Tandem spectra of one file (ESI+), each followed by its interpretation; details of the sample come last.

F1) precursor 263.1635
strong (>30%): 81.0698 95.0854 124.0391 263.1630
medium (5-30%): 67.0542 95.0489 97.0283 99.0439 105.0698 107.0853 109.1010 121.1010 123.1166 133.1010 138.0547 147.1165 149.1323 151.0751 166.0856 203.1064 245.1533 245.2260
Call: The ion is C16H23O3+. RT = 440 s.
Annotated peaks: 263.1630 = precursor; 245.1533 = C16H21O2+ (H2O lost); 203.1064 = C13H15O2+ (C3H8O lost); 151.0751 = C9H11O2+ (C7H12O lost); 149.1323 = C11H17+ (C5H6O3 lost); 147.1165 = C11H15+ (C5H8O3 lost); 133.1010 = C10H13+ (C6H10O3 lost); 123.1166 = C9H15+ (C7H8O3 lost); 121.1010 = C9H13+ (C7H10O3 lost); 109.1010 = C8H13+ (C8H10O3 lost); 107.0853 = C8H11+ (C8H12O3 lost); 105.0698 = C8H9+ (C8H14O3 lost); 99.0439 = C5H7O2+ (C11H16O lost); 97.0283 = C5H5O2+ (C11H18O lost); 95.0854 = C7H11+ (C9H12O3 lost); 95.0489 = C6H7O+ (C10H16O2 lost); 81.0698 = C6H9+ (C10H14O3 lost); 67.0542 = C5H7+ (C11H16O3 lost)
Possible structures for C16H24O4 [M+H-H2O]+ (probability): CC1CCCC=CC2CC(O)CC2C(O)C=CC(=O)O1 0.28; none of these 0.72

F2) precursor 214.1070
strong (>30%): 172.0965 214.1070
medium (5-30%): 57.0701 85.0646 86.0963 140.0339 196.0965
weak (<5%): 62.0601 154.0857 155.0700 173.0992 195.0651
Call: The ion is C10H16NO4+. RT = 437 s.
Annotated peaks: 214.1070 = precursor; 196.0965 = C10H14NO3+ (H2O lost); 172.0965 = C8H14NO3+ (C2H2O lost); 140.0339 = C6H6NO3+ (C4H10O lost); 86.0963 = C5H12N+ (C5H4O4 lost); 85.0646 = C5H9O+ (C5H7NO3 lost); 62.0601 = C2H8NO+ (C8H8O3 lost); 57.0701 = C4H9+ (C6H7NO4 lost)

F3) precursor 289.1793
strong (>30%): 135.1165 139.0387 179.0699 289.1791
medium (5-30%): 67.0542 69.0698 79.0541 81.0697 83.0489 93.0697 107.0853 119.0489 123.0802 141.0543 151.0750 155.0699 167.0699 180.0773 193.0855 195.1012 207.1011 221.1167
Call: The ion is C18H25O3+. RT = 421 s.
Annotated peaks: 289.1791 = precursor; 221.1167 = C13H17O3+ (C5H8 lost); 207.1011 = C12H15O3+ (C6H10 lost); 195.1012 = C11H15O3+ (C7H10 lost); 193.0855 = C11H13O3+ (C7H12 lost); 179.0699 = C10H11O3+ (C8H14 lost); 167.0699 = C9H11O3+ (C9H14 lost); 155.0699 = C8H11O3+ (C10H14 lost); 151.0750 = C9H11O2+ (C9H14O lost); 141.0543 = C7H9O3+ (C11H16 lost); 139.0387 = C7H7O3+ (C11H18 lost); 135.1165 = C10H15+ (C8H10O3 lost); 123.0802 = C8H11O+ (C10H14O2 lost); 119.0489 = C8H7O+ (C10H18O2 lost); 107.0853 = C8H11+ (C10H14O3 lost); 93.0697 = C7H9+ (C11H16O3 lost); 83.0489 = C5H7O+; 81.0697 = C6H9+; 79.0541 = C6H7+; 69.0698 = C5H9+; 67.0542 = C5H7+

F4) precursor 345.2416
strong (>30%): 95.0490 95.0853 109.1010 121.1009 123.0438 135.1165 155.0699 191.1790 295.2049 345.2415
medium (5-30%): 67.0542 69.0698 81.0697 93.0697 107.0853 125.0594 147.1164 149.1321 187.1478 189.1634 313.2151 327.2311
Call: The ion is C22H33O3+. Likely class: Prenol lipids. RT = 424 s.
Annotated peaks: 345.2415 = precursor; 327.2311 = C22H31O2+ (H2O lost); 313.2151 = C21H29O2+ (CH4O lost); 295.2049 = C21H27O+ (CH6O2 lost); 191.1790 = C14H23+ (C8H10O3 lost); 189.1634 = C14H21+ (C8H12O3 lost); 187.1478 = C14H19+ (C8H14O3 lost); 155.0699 = C8H11O3+ (C14H22 lost); 149.1321 = C11H17+ (C11H16O3 lost); 147.1164 = C11H15+ (C11H18O3 lost); 135.1165 = C10H15+; 125.0594 = C7H9O2+; 123.0438 = C7H7O2+; 121.1009 = C9H13+; 109.1010 = C8H13+; 107.0853 = C8H11+; 95.0853 = C7H11+; 95.0490 = C6H7O+; 93.0697 = C7H9+; 81.0697 = C6H9+; 69.0698 = C5H9+; 67.0542 = C5H7+

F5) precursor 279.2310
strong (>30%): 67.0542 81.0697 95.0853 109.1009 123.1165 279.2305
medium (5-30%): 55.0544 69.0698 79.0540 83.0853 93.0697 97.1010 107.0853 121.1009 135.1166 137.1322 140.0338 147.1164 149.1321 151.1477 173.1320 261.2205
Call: The ion is C18H31O2+. Likely class: Fatty Acyls. RT = 433 s.
Annotated peaks: 279.2305 = precursor; 261.2205 = C18H29O+ (H2O lost); 151.1477 = C11H19+ (C7H12O2 lost); 149.1321 = C11H17+ (C7H14O2 lost); 147.1164 = C11H15+ (C7H16O2 lost); 137.1322 = C10H17+ (C8H14O2 lost); 135.1166 = C10H15+ (C8H16O2 lost); 123.1165 = C9H15+ (C9H16O2 lost); 121.1009 = C9H13+ (C9H18O2 lost); 109.1009 = C8H13+ (C10H18O2 lost); 107.0853 = C8H11+ (C10H20O2 lost); 97.1010 = C7H13+ (C11H18O2 lost); 95.0853 = C7H11+ (C11H20O2 lost); 93.0697 = C7H9+ (C11H22O2 lost); 83.0853 = C6H11+ (C12H20O2 lost); 81.0697 = C6H9+ (C12H22O2 lost); 79.0540 = C6H7+; 69.0698 = C5H9+; 67.0542 = C5H7+; 55.0544 = C4H7+

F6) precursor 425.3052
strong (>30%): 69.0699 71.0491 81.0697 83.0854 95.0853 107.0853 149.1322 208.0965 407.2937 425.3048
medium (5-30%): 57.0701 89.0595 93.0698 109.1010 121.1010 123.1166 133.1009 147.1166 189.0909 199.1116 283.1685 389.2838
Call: The ion is C28H41O3+. RT = 443 s.
Annotated peaks: 425.3048 = precursor; 407.2937 = C28H39O2+ (H2O lost); 389.2838 = C28H37O+ (2 H2O lost); 283.1685 = C19H23O2+ (C9H18O lost); 199.1116 = C14H15O+; 189.0909 = C12H13O2+; 149.1322 = C11H17+; 147.1166 = C11H15+; 133.1009 = C10H13+; 123.1166 = C9H15+; 121.1010 = C9H13+; 109.1010 = C8H13+; 107.0853 = C8H11+; 95.0853 = C7H11+; 93.0698 = C7H9+; 83.0854 = C6H11+; 81.0697 = C6H9+; 71.0491 = C4H7O+; 69.0699 = C5H9+; 57.0701 = C4H9+

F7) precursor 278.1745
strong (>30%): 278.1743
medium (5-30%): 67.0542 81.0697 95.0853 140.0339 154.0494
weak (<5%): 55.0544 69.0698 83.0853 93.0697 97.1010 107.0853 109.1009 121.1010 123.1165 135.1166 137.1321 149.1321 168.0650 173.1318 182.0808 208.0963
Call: Ion C16H24NO3+, likely [M+H]+ of C16H23NO3; structure open. RT = 442 s.
Annotated peaks: 278.1743 = precursor; 208.0963 = C11H14NO3+ (C5H10 lost); 182.0808 = C9H12NO3+ (C7H12 lost); 173.1318 = C13H17+ (C3H7NO3 lost); 168.0650 = C8H10NO3+ (C8H14 lost); 154.0494 = C7H8NO3+ (C9H16 lost); 149.1321 = C11H17+ (C5H7NO3 lost); 140.0339 = C6H6NO3+ (C10H18 lost); 137.1321 = C10H17+ (C6H7NO3 lost); 135.1166 = C10H15+ (C6H9NO3 lost); 123.1165 = C9H15+ (C7H9NO3 lost); 121.1010 = C9H13+ (C7H11NO3 lost); 109.1009 = C8H13+ (C8H11NO3 lost); 107.0853 = C8H11+ (C8H13NO3 lost); 97.1010 = C7H13+ (C9H11NO3 lost); 95.0853 = C7H11+ (C9H13NO3 lost); 93.0697 = C7H9+ (C9H15NO3 lost); 83.0853 = C6H11+ (C10H13NO3 lost); 81.0697 = C6H9+ (C10H15NO3 lost); 69.0698 = C5H9+; 67.0542 = C5H7+; 55.0544 = C4H7+
Possible structures for C16H23NO3 [M+H]+ (probability): Cordypyridone B, C=CC1(C)CC(C)CC(C)C1c1c(O)ccn(O)c1=O 0.18; CC1CC(C)C2c3c(ccn(O)c3=O)OC(C)C2(C)C1 0.08; Asperpyridone A, COn1ccc2c(c1=O)C1C(C)CC(C)CC1C(C)O2 0.04; Hypocrellutin A, CC1CC(C)C2c3c(ccn(O)c3=O)OC(C)(C1)C2C 0.04; Methyl pyridoxatin, C=CC1CC(C)CC(C)C1c1c(O)ccn(OC)c1=O 0.03; none of these 0.63

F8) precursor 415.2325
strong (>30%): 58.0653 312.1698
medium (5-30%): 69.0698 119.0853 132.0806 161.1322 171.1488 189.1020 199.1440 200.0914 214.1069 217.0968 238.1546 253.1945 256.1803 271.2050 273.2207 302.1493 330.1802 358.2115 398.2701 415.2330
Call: C22H30N4O4, [M+H]+: Tentoxin or an isomer (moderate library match). CC(C)CC1NC(=O)C(C)N(C)C(=O)CNC(=O)C(=Cc2ccccc2)N(C)C1=O. Compound class: Organic acids and derivatives > Carboxylic acids and derivatives. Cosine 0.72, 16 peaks. RT = 419 s.
Annotated peaks: 415.2330 = precursor; 358.2115 = C20H28N3O3+ (C2H3NO lost); 330.1802 = C18H24N3O3+ (C4H7NO lost); 312.1698 = C18H22N3O2+ (C4H9NO2 lost); 302.1493 = C16H20N3O3+ (C6H11NO lost); 256.1803 = C16H22N3+ (C6H9NO4 lost); 238.1546 = C12H20N3O2+ (C10H11NO2 lost); 217.0968 = C12H13N2O2+ (C10H18N2O2 lost); 199.1440 = C10H19N2O2+; 189.1020 = C11H13N2O+; 171.1488 = C9H19N2O+; 132.0806 = C9H10N+; 69.0698 = C5H9+; 58.0653 = C3H8N+

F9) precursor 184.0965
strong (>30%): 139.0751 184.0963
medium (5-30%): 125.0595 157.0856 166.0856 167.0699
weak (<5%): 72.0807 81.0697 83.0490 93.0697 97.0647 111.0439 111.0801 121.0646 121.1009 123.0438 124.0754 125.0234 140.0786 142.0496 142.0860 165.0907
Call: Ion C9H14NO3+, likely [M+H]+ of C9H13NO3; structure open. RT = 429 s.
Annotated peaks: 184.0963 = precursor; 167.0699 = C9H11O3+ (NH3 lost); 166.0856 = C9H12NO2+ (H2O lost); 157.0856 = C8H13O3+ (HCN lost); 142.0860 = C7H12NO2+ (C2H2O lost); 142.0496 = C6H8NO3+ (C3H6 lost); 139.0751 = C8H11O2+ (CH3NO lost); 125.0595 = C7H9O2+ (C2H5NO lost); 124.0754 = C7H10NO+ (C2H4O2 lost); 123.0438 = C7H7O2+ (C2H7NO lost); 121.0646 = C8H9O+ (CH5NO2 lost); 111.0801 = C7H11O+ (C2H3NO2 lost); 111.0439 = C6H7O2+ (C3H7NO lost); 97.0647 = C6H9O+ (C3H5NO2 lost); 93.0697 = C7H9+ (C2H5NO3 lost); 83.0490 = C5H7O+ (C4H7NO2 lost); 81.0697 = C6H9+ (C3H5NO3 lost); 72.0807 = C4H10N+ (C5H4O3 lost)
Possible structures for C9H13NO3 [M+H]+ (probability): 3-Aipta, CC(=O)C1=C(O)C(C(C)C)NC1=O 0.15; none of these 0.85

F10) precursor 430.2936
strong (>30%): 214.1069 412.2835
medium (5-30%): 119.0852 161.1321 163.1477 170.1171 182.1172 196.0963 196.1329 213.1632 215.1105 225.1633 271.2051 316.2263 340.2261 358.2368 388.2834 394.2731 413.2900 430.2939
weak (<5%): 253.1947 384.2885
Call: C26H39NO4, [M+H]+, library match (level 2). SMILES CCC(C)c1c(O)c(C(=O)C2C3C(C)CC(C)CC3C=CC2C2(C)OC2C)c(O)n1C. RT = 432 s.
Annotated peaks: 430.2939 = precursor; 412.2835 = C26H38NO3+ (H2O lost); 394.2731 = C26H36NO2+ (2 H2O lost); 388.2834 = C24H38NO3+ (C2H2O lost); 384.2885 = C25H38NO2+ (CH2O2 lost); 358.2368 = C22H32NO3+ from *C1C=CC2CC(C)CC(C)C2C1C(=O)c1c(O)c(C(C)CC)n(C)c1O; 340.2261 = C22H30NO2+ (C4H10O2 lost); 316.2263 = C20H30NO2+ (C6H10O2 lost); 225.1633 = C17H21+; 214.1069 = C10H16NO4+; 213.1632 = C16H21+; 196.1329 = C11H18NO2+; 196.0963 = C10H14NO3+ from *C(=O)c1c(O)c(C(C)CC)n(C)c1O; 182.1172 = C10H16NO2+; 170.1171 = C9H16NO2+ from *c1c(O)c(C(C)CC)n(C)c1O; 163.1477 = C12H19+; 161.1321 = C12H17+; 119.0852 = C9H11+

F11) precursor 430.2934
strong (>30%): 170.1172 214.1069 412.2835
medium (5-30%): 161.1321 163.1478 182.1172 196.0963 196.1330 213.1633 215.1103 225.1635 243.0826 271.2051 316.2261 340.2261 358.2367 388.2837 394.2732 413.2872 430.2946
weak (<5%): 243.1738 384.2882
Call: C26H39NO4, [M+H]+, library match (level 2). SMILES CCC(C)c1c(O)c(C(=O)C2C3C(C)CC(C)CC3C=CC2C2(C)OC2C)c(O)n1C. RT = 422 s.
Annotated peaks: 430.2946 = precursor; 412.2835 = C26H38NO3+ (H2O lost); 394.2732 = C26H36NO2+ (2 H2O lost); 388.2837 = C24H38NO3+ (C2H2O lost); 384.2882 = C25H38NO2+ (CH2O2 lost); 358.2367 = C22H32NO3+ from *C1C=CC2CC(C)CC(C)C2C1C(=O)c1c(O)c(C(C)CC)n(C)c1O; 340.2261 = C22H30NO2+ (C4H10O2 lost); 316.2261 = C20H30NO2+ (C6H10O2 lost); 243.1738 = C17H23O+ (C9H17NO3 lost); 225.1635 = C17H21+; 214.1069 = C10H16NO4+; 213.1633 = C16H21+; 196.1330 = C11H18NO2+; 196.0963 = C10H14NO3+ from *C(=O)c1c(O)c(C(C)CC)n(C)c1O; 182.1172 = C10H16NO2+; 170.1172 = C9H16NO2+ from *c1c(O)c(C(C)CC)n(C)c1O; 163.1478 = C12H19+; 161.1321 = C12H17+

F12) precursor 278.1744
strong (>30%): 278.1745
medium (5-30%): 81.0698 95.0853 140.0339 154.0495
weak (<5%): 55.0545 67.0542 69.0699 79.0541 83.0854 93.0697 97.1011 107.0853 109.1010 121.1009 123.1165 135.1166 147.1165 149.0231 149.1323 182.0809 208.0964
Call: Ion C16H24NO3+, likely [M+H]+ of C16H23NO3; structure open. RT = 428 s.
Annotated peaks: 278.1745 = precursor; 208.0964 = C11H14NO3+ (C5H10 lost); 182.0809 = C9H12NO3+ (C7H12 lost); 154.0495 = C7H8NO3+ (C9H16 lost); 149.1323 = C11H17+ (C5H7NO3 lost); 149.0231 = C8H5O3+ (C8H19N lost); 147.1165 = C11H15+ (C5H9NO3 lost); 140.0339 = C6H6NO3+ (C10H18 lost); 135.1166 = C10H15+ (C6H9NO3 lost); 123.1165 = C9H15+ (C7H9NO3 lost); 121.1009 = C9H13+ (C7H11NO3 lost); 109.1010 = C8H13+ (C8H11NO3 lost); 107.0853 = C8H11+ (C8H13NO3 lost); 97.1011 = C7H13+ (C9H11NO3 lost); 95.0853 = C7H11+ (C9H13NO3 lost); 93.0697 = C7H9+ (C9H15NO3 lost); 83.0854 = C6H11+ (C10H13NO3 lost); 81.0698 = C6H9+ (C10H15NO3 lost); 79.0541 = C6H7+ (C10H17NO3 lost); 69.0699 = C5H9+; 67.0542 = C5H7+; 55.0545 = C4H7+
Possible structures for C16H23NO3 [M+H]+ (probability): Cordypyridone B, C=CC1(C)CC(C)CC(C)C1c1c(O)ccn(O)c1=O 0.18; CC1CC(C)C2c3c(ccn(O)c3=O)OC(C)C2(C)C1 0.08; Asperpyridone A, COn1ccc2c(c1=O)C1C(C)CC(C)CC1C(C)O2 0.04; Hypocrellutin A, CC1CC(C)C2c3c(ccn(O)c3=O)OC(C)(C1)C2C 0.04; Methyl pyridoxatin, C=CC1CC(C)CC(C)C1c1c(O)ccn(OC)c1=O 0.03; none of these 0.63

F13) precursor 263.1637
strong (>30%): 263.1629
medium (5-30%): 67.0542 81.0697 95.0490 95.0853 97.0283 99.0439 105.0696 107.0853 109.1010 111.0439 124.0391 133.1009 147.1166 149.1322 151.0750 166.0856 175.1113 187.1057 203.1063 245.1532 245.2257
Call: The ion is C16H23O3+. RT = 419 s.
Annotated peaks: 263.1629 = precursor; 245.1532 = C16H21O2+ (H2O lost); 203.1063 = C13H15O2+ (C3H8O lost); 175.1113 = C12H15O+ (C4H8O2 lost); 151.0750 = C9H11O2+ (C7H12O lost); 149.1322 = C11H17+ (C5H6O3 lost); 147.1166 = C11H15+ (C5H8O3 lost); 133.1009 = C10H13+ (C6H10O3 lost); 111.0439 = C6H7O2+ (C10H16O lost); 109.1010 = C8H13+ (C8H10O3 lost); 107.0853 = C8H11+ (C8H12O3 lost); 105.0696 = C8H9+ (C8H14O3 lost); 99.0439 = C5H7O2+ (C11H16O lost); 97.0283 = C5H5O2+ (C11H18O lost); 95.0853 = C7H11+ (C9H12O3 lost); 95.0490 = C6H7O+ (C10H16O2 lost); 81.0697 = C6H9+ (C10H14O3 lost); 67.0542 = C5H7+ (C11H16O3 lost)
Possible structures for C16H24O4 [M+H-H2O]+ (probability): CC1CCCC=CC2CC(O)CC2C(O)C=CC(=O)O1 0.28; none of these 0.72

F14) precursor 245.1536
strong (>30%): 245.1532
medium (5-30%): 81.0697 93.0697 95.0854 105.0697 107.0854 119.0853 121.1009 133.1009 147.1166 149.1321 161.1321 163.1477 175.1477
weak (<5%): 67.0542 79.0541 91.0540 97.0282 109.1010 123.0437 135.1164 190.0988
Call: The ion is C16H21O2+. RT = 437 s.
Annotated peaks: 245.1532 = precursor; 190.0988 = C12H14O2+•; 175.1477 = C13H19+ (C3H2O2 lost); 163.1477 = C12H19+ (C4H2O2 lost); 161.1321 = C12H17+ (C4H4O2 lost); 149.1321 = C11H17+ (C5H4O2 lost); 147.1166 = C11H15+ (C5H6O2 lost); 135.1164 = C10H15+ (C6H6O2 lost); 133.1009 = C10H13+ (C6H8O2 lost); 123.0437 = C7H7O2+ (C9H14 lost); 121.1009 = C9H13+ (C7H8O2 lost); 119.0853 = C9H11+ (C7H10O2 lost); 109.1010 = C8H13+ (C8H8O2 lost); 107.0854 = C8H11+ (C8H10O2 lost); 105.0697 = C8H9+ (C8H12O2 lost); 97.0282 = C5H5O2+ (C11H16 lost); 95.0854 = C7H11+ (C9H10O2 lost); 93.0697 = C7H9+ (C9H12O2 lost); 91.0540 = C7H7+ (C9H14O2 lost); 81.0697 = C6H9+ (C10H12O2 lost); 79.0541 = C6H7+ (C10H14O2 lost); 67.0542 = C5H7+ (C11H14O2 lost)

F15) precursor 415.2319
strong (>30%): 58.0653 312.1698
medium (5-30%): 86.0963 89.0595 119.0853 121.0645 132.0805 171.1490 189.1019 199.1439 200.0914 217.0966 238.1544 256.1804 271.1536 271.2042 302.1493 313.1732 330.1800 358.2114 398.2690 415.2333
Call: C22H30N4O4, [M+H]+: Tentoxin or an isomer (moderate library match). CC(C)CC1NC(=O)C(C)N(C)C(=O)CNC(=O)C(=Cc2ccccc2)N(C)C1=O. (Organic acids and derivatives > Carboxylic acids and derivatives). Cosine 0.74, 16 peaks. RT = 433 s.
Annotated peaks: 415.2333 = precursor; 358.2114 = C20H28N3O3+ (C2H3NO lost); 330.1800 = C18H24N3O3+ (C4H7NO lost); 312.1698 = C18H22N3O2+ (C4H9NO2 lost); 302.1493 = C16H20N3O3+ (C6H11NO lost); 256.1804 = C16H22N3+ (C6H9NO4 lost); 238.1544 = C12H20N3O2+ (C10H11NO2 lost); 217.0966 = C12H13N2O2+ (C10H18N2O2 lost); 199.1439 = C10H19N2O2+; 189.1019 = C11H13N2O+; 171.1490 = C9H19N2O+; 132.0805 = C9H10N+; 86.0963 = C5H12N+; 58.0653 = C3H8N+

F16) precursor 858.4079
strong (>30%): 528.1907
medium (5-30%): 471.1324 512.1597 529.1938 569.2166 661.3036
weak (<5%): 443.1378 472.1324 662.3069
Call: Unassigned. RT = 423 s

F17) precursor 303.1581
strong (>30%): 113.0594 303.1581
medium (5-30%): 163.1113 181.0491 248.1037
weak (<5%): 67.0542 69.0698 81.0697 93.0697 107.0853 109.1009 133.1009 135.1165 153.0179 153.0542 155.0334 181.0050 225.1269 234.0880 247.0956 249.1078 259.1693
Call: Ion C18H23O4+, likely [M+H]+ of C18H22O4; structure open. RT = 434 s.
Annotated peaks: 303.1581 = precursor; 259.1693 = C17H23O2+ (CO2 lost); 248.1037 = C14H16O4+•; 247.0956 = C14H15O4+ (C4H8 lost); 225.1269 = C16H17O+ (C2H6O3 lost); 181.0491 = C9H9O4+ (C9H14 lost); 163.1113 = C11H15O+ (C7H8O3 lost); 155.0334 = C7H7O4+ (C11H16 lost); 153.0542 = C8H9O3+ (C10H14O lost); 153.0179 = C7H5O4+ (C11H18 lost); 135.1165 = C10H15+ (C8H8O4 lost); 133.1009 = C10H13+ (C8H10O4 lost); 113.0594 = C6H9O2+ (C12H14O2 lost); 109.1009 = C8H13+ (C10H10O4 lost); 107.0853 = C8H11+ (C10H12O4 lost); 93.0697 = C7H9+; 81.0697 = C6H9+; 69.0698 = C5H9+; 67.0542 = C5H7+
Possible structures for C18H22O4 [M+H]+ (probability): Solanapyrone A, COc1cc(C2C(C)C=CC3CCCCC32)oc(=O)c1C=O 0.15; prosolanapyrone III, CC=CC=CCCCCC=Cc1cc(OC)c(C=O)c(=O)o1 0.10; C=C1CCC(=C(C)C)CC1CC1=C(O)C(=O)C(OC)=CC1=O 0.04; none of these 0.71

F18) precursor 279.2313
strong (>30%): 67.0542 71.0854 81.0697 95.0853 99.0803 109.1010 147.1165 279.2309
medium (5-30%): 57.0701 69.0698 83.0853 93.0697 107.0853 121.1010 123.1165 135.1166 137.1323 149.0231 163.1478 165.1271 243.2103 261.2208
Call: The ion is C18H31O2+. Likely class: Fatty Acyls. RT = 421 s.
Annotated peaks: 279.2309 = precursor; 261.2208 = C18H29O+ (H2O lost); 243.2103 = C18H27+ (2 H2O lost); 165.1271 = C11H17O+ (C7H14O lost); 163.1478 = C12H19+ (C6H12O2 lost); 147.1165 = C11H15+ (C7H16O2 lost); 137.1323 = C10H17+ (C8H14O2 lost); 135.1166 = C10H15+ (C8H16O2 lost); 123.1165 = C9H15+ (C9H16O2 lost); 121.1010 = C9H13+ (C9H18O2 lost); 109.1010 = C8H13+ (C10H18O2 lost); 107.0853 = C8H11+ (C10H20O2 lost); 99.0803 = C6H11O+ (C12H20O lost); 95.0853 = C7H11+ (C11H20O2 lost); 93.0697 = C7H9+ (C11H22O2 lost); 83.0853 = C6H11+ (C12H20O2 lost); 81.0697 = C6H9+ (C12H22O2 lost); 71.0854 = C5H11+; 69.0698 = C5H9+; 67.0542 = C5H7+; 57.0701 = C4H9+

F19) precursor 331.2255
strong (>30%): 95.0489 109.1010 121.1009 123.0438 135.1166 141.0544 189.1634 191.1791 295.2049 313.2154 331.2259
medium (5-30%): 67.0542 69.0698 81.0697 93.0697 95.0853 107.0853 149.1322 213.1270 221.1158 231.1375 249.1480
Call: The ion is C21H31O3+. Likely class: Prenol lipids. RT = 435 s.
Annotated peaks: 331.2259 = precursor; 313.2154 = C21H29O2+ (H2O lost); 295.2049 = C21H27O+ (2 H2O lost); 249.1480 = C15H21O3+ (C6H10 lost); 231.1375 = C15H19O2+ (C6H12O lost); 221.1158 = C13H17O3+ (C8H14 lost); 213.1270 = C15H17O+ (C6H14O2 lost); 191.1791 = C14H23+ (C7H8O3 lost); 189.1634 = C14H21+ (C7H10O3 lost); 149.1322 = C11H17+ (C10H14O3 lost); 141.0544 = C7H9O3+ (C14H22 lost); 135.1166 = C10H15+ (C11H16O3 lost); 123.0438 = C7H7O2+; 121.1009 = C9H13+; 109.1010 = C8H13+; 107.0853 = C8H11+; 95.0853 = C7H11+; 95.0489 = C6H7O+; 93.0697 = C7H9+; 81.0697 = C6H9+; 69.0698 = C5H9+; 67.0542 = C5H7+

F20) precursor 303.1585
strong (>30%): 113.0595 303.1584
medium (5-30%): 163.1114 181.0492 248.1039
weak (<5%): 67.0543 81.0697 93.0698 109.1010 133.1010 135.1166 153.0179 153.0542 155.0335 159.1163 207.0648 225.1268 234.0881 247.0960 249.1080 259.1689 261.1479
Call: The ion is C18H23O4+. RT = 423 s.
Annotated peaks: 303.1584 = precursor; 261.1479 = C16H21O3+ (C2H2O lost); 259.1689 = C17H23O2+ (CO2 lost); 248.1039 = C14H16O4+•; 247.0960 = C14H15O4+ (C4H8 lost); 234.0881 = C13H14O4+•; 225.1268 = C16H17O+ (C2H6O3 lost); 207.0648 = C11H11O4+ (C7H12 lost); 181.0492 = C9H9O4+ (C9H14 lost); 163.1114 = C11H15O+ (C7H8O3 lost); 159.1163 = C12H15+ (C6H8O4 lost); 155.0335 = C7H7O4+ (C11H16 lost); 153.0542 = C8H9O3+ (C10H14O lost); 153.0179 = C7H5O4+ (C11H18 lost); 135.1166 = C10H15+ (C8H8O4 lost); 133.1010 = C10H13+ (C8H10O4 lost); 113.0595 = C6H9O2+ (C12H14O2 lost); 109.1010 = C8H13+ (C10H10O4 lost); 93.0698 = C7H9+; 81.0697 = C6H9+; 67.0543 = C5H7+

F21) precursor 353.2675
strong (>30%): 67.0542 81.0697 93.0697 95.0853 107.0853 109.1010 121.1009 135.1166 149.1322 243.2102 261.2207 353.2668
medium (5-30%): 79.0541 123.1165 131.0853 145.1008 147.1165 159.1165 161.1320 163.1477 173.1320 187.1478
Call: Lipid MG 18:3 (C21H36O4, [M+H]+); chains and positions are not fixed. RT = 426 s.
Annotated peaks: 353.2668 = precursor; 261.2207 = C18H29O+ (C3H8O3 lost); 243.2102 = C18H27+ (C3H10O4 lost); 187.1478 = C14H19+ (C7H18O4 lost); 173.1320 = C13H17+ (C8H20O4 lost); 163.1477 = C12H19+ (C9H18O4 lost); 161.1320 = C12H17+ (C9H20O4 lost); 159.1165 = C12H15+ (C9H22O4 lost); 149.1322 = C11H17+; 147.1165 = C11H15+; 145.1008 = C11H13+; 135.1166 = C10H15+; 131.0853 = C10H11+; 123.1165 = C9H15+; 121.1009 = C9H13+; 109.1010 = C8H13+; 107.0853 = C8H11+; 95.0853 = C7H11+; 93.0697 = C7H9+; 81.0697 = C6H9+; 79.0541 = C6H7+; 67.0542 = C5H7+

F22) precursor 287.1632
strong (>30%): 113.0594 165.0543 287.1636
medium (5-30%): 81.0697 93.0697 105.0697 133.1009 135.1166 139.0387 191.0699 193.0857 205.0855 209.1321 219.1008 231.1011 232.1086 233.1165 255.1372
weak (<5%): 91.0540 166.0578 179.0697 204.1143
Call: The ion is C18H23O3+. RT = 435 s.
Annotated peaks: 287.1636 = precursor; 255.1372 = C17H19O2+ (CH4O lost); 233.1165 = C14H17O3+ (C4H6 lost); 232.1086 = C14H16O3+•; 231.1011 = C14H15O3+ (C4H8 lost); 219.1008 = C13H15O3+ (C5H8 lost); 209.1321 = C16H17+ (C2H6O3 lost); 205.0855 = C12H13O3+ (C6H10 lost); 193.0857 = C11H13O3+ (C7H10 lost); 191.0699 = C11H11O3+ (C7H12 lost); 179.0697 = C10H11O3+ (C8H12 lost); 165.0543 = C9H9O3+ (C9H14 lost); 139.0387 = C7H7O3+ (C11H16 lost); 135.1166 = C10H15+ (C8H8O3 lost); 133.1009 = C10H13+ (C8H10O3 lost); 113.0594 = C6H9O2+ (C12H14O lost); 105.0697 = C8H9+ (C10H14O3 lost); 93.0697 = C7H9+ (C11H14O3 lost); 91.0540 = C7H7+ (C11H16O3 lost); 81.0697 = C6H9+

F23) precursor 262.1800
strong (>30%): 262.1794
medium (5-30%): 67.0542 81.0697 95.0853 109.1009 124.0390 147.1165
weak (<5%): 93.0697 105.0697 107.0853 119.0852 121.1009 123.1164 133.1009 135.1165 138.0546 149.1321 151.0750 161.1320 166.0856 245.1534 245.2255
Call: The ion is C16H24NO2+. RT = 434 s.
Annotated peaks: 262.1794 = precursor; 245.1534 = C16H21O2+ (NH3 lost); 166.0856 = C9H12NO2+ (C7H12 lost); 161.1320 = C12H17+ (C4H7NO2 lost); 151.0750 = C9H11O2+ (C7H13N lost); 149.1321 = C11H17+ (C5H7NO2 lost); 147.1165 = C11H15+ (C5H9NO2 lost); 138.0546 = C7H8NO2+ (C9H16 lost); 135.1165 = C10H15+ (C6H9NO2 lost); 133.1009 = C10H13+ (C6H11NO2 lost); 124.0390 = C6H6NO2+ (C10H18 lost); 123.1164 = C9H15+ (C7H9NO2 lost); 121.1009 = C9H13+ (C7H11NO2 lost); 119.0852 = C9H11+ (C7H13NO2 lost); 109.1009 = C8H13+ (C8H11NO2 lost); 107.0853 = C8H11+ (C8H13NO2 lost); 105.0697 = C8H9+ (C8H15NO2 lost); 95.0853 = C7H11+ (C9H13NO2 lost); 93.0697 = C7H9+ (C9H15NO2 lost); 81.0697 = C6H9+ (C10H15NO2 lost); 67.0542 = C5H7+ (C11H17NO2 lost)

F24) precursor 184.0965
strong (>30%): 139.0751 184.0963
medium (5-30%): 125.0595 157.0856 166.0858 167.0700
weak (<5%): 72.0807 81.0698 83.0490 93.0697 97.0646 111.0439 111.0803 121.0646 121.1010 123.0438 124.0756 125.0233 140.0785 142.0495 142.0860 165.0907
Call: Ion C9H14NO3+, likely [M+H]+ of C9H13NO3; structure open. RT = 439 s.
Annotated peaks: 184.0963 = precursor; 167.0700 = C9H11O3+ (NH3 lost); 166.0858 = C9H12NO2+ (H2O lost); 157.0856 = C8H13O3+ (HCN lost); 142.0860 = C7H12NO2+ (C2H2O lost); 142.0495 = C6H8NO3+ (C3H6 lost); 139.0751 = C8H11O2+ (CH3NO lost); 125.0595 = C7H9O2+ (C2H5NO lost); 124.0756 = C7H10NO+ (C2H4O2 lost); 123.0438 = C7H7O2+ (C2H7NO lost); 121.0646 = C8H9O+ (CH5NO2 lost); 111.0803 = C7H11O+ (C2H3NO2 lost); 111.0439 = C6H7O2+ (C3H7NO lost); 97.0646 = C6H9O+ (C3H5NO2 lost); 93.0697 = C7H9+ (C2H5NO3 lost); 83.0490 = C5H7O+ (C4H7NO2 lost); 81.0698 = C6H9+ (C3H5NO3 lost); 72.0807 = C4H10N+ (C5H4O3 lost)
Possible structures for C9H13NO3 [M+H]+ (probability): 3-Aipta, CC(=O)C1=C(O)C(C(C)C)NC1=O 0.15; none of these 0.85

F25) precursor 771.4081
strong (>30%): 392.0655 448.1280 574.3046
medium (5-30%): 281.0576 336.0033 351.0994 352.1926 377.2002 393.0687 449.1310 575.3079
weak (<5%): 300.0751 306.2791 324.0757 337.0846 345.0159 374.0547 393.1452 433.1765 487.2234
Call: Unassigned. RT = 431 s

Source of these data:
Organism: Alternaria
MS platform: Q Exactive
This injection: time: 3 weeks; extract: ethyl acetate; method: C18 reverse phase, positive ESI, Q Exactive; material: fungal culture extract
Project: Chemical and Genetic Fungal Diversity
